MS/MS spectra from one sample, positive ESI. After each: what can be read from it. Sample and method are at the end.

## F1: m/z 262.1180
strong (>30%): 91.0548 [C7H7+] 130.0653 [C9H8N+] 175.0868 [C10H11N2O+ loss of C3H5NO2] 198.1320 203.0816 [C11H11N2O2+ loss of C2H5NO] 245.0921 [C13H13N2O3+ loss of NH3]
medium (5-30%): 70.0658 [C4H8N+] 136.0759 [C8H10NO+] 137.0795 147.0918 [C9H11N2+] 157.0761 [C10H9N2+] 158.0602 [C10H8NO+] 170.1370 197.1283
weak (<5%): 71.0691 98.0604 107.0496 108.0530 120.0811 121.0845 125.0712 [C6H9N2O+] 126.0747 142.1054
Best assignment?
C13H16N3O3+; most likely C13H15N3O3 as [M+H]+. No structure assigned. Elutes at 60 s.

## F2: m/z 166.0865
strong (>30%): 107.0495 [C7H7O+ loss of C2H5NO] 166.0863 [C9H12NO2+ precursor]
medium (5-30%): 120.0811 [C8H10N+ loss of CH2O2] 121.0651 [C8H9O+ loss of CH3NO]
weak (<5%): 69.0341 142.9671
Best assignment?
C9H12NO2+; most likely C9H11NO2 as [M+H]+. No structure assigned. Elutes at 58 s.

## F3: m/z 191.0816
strong (>30%): 146.0601 [C9H8NO+ loss of CH3NO]
medium (5-30%): 132.0446 [C8H6NO+ loss of C2H5NO] 173.0711 [C10H9N2O+ loss of H2O] 174.0549 [C10H8NO2+ loss of NH3] 191.0814 [C10H11N2O2+ precursor]
Annotation?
The ion is C10H11N2O2+. Elutes at 50 s.
Structure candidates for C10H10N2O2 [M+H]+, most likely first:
  18% 2-(2-hydroxy-3H-indol-3-yl)acetamide, NC(=O)CC1C(O)=Nc2ccccc21
  5% 2-hydroxy-3,4-dihydroquinoline-4-carboxamide, NC(=O)C1CC(O)=Nc2ccccc21
  77% other

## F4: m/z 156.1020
strong (>30%): 156.1020 [C8H14NO2+ precursor]
medium (5-30%): 86.0970 [C5H12N+ loss of C3H2O2] 92.0500 [C6H6N+ loss of C2H8O2] 108.0448 [C6H6NO+ loss of C2H8O] 138.0915 [C8H12NO+ loss of H2O]
weak (<5%): 57.0706 [C4H9+ loss of C4H5NO2] 65.0393 [C5H5+ loss of C3H9NO2] 67.0549 [C5H7+ loss of C3H7NO2] 68.0503 [C4H6N+ loss of C4H8O2] 69.0342 [C4H5O+ loss of C4H9NO] 69.0705 [C5H9+ loss of C3H5NO2] 80.0499 [C5H6N+ loss of C3H8O2] 82.0655 [C5H8N+ loss of C3H6O2] 84.0450 [C4H6NO+ loss of C4H8O] 84.0808 [C5H10N+ loss of C3H4O2] 85.0847 93.0705 [C7H9+ loss of CH5NO2] 95.0861 [C7H11+ loss of CH3NO2] 96.0448 [C5H6NO+ loss of C3H8O] 100.0394 [C4H6NO2+ loss of C4H8] 100.1124 [C6H14N+ loss of C2O2] 110.0605 [C6H8NO+ loss of C2H6O] 110.0965 [C7H12N+ loss of CH2O2] 111.0440 [C6H7O2+ loss of C2H7N] 111.0807 [C7H11O+ loss of CH3NO] 114.0552 [C5H8NO2+ loss of C3H6] 128.0904 128.1075 [C7H14NO+ loss of CO] 139.0390 139.0759 [C8H11O2+ loss of NH3]
What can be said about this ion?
The ion is C8H14NO2+. Elutes at 57 s.

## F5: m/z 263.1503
strong (>30%): 263.1503 [C13H19N4O2+ precursor]
medium (5-30%): 86.0969 [C5H12N+] 95.0608 [C5H7N2+] 122.0715 [C6H8N3+] 124.0874 [C6H10N3+] 141.1022 [C7H13N2O+] 150.0665 [C7H8N3O+]
weak (<5%): 64.9212 70.0659 [C4H8N+] 98.0961 107.0606 [C6H7N2+] 133.0400 [C7H5N2O+] 136.0746 153.1381 [C9H17N2+] 168.9621 190.1336 [C11H16N3+ loss of C2H3NO2] 192.1502 [C11H18N3+ loss of C2HNO2] 218.1290 [C12H16N3O+ loss of CH3NO] 220.2795 235.1562 [C12H19N4O+ loss of CO] 245.1407 [C13H17N4O+ loss of H2O]
Annotation?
Formula C13H18N4O2 ([M+H]+), rings plus double bonds: 7. No structure assigned. Elutes at 55 s.

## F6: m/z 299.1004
strong (>30%): 163.1227 [C10H15N2+] 299.1002 [C14H16N2NaO4+ precursor]
medium (5-30%): 69.0705 [C5H9+] 95.0608 [C5H7N2+] 188.0820 [C10H13NaO2+•] 202.9677 220.9786 223.8873 271.0298
weak (<5%): 82.0184 104.0859
What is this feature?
C14H16N2NaO4+; most likely C14H16N2O4 as [M+Na]+. No structure assigned. This ion alone may not settle the call. Elutes at 62 s.

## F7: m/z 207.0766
strong (>30%): 101.0350 [C3H5N2O2+] 107.0495 [C7H7O+] 136.0758 [C8H10NO+ loss of C2HNO2]
medium (5-30%): 91.0547 [C7H7+] 119.0495 [C8H7O+ loss of C2H4N2O2] 162.0550 [C9H8NO2+ loss of CH3NO] 165.0661 [C8H9N2O2+ loss of C2H2O] 179.0817 [C9H11N2O2+ loss of CO] 179.1180 207.0780 [C10H11N2O3+ precursor]
weak (<5%): 86.0970 94.0292 120.0812 151.0504
Which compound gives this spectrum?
The ion is C10H11N2O3+. Elutes at 60 s.

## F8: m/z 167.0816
strong (>30%): 68.0502 [C4H6N+ loss of C4H5NO2] 70.0658 [C4H8N+ loss of C4H3NO2] 83.0609 [C4H7N2+ loss of C4H4O2] 84.0450 [C4H6NO+ loss of C4H5NO] 125.0711 [C6H9N2O+ loss of C2H2O]
medium (5-30%): 72.0814 139.1231 167.0824 [C8H11N2O2+ precursor]
weak (<5%): 55.0549 84.0813 84.9601 100.0762 124.1123 139.0867
Identity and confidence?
The ion is C8H11N2O2+. Elutes at 56 s.

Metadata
Organism: Bacillus subtilis
Study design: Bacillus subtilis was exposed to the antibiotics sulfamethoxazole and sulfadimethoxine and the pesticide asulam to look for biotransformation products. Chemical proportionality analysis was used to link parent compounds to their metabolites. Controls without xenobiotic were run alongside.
Sample metadata: treatment: untreated control
Study: ChemProp2-Xenobiotic Metabolism
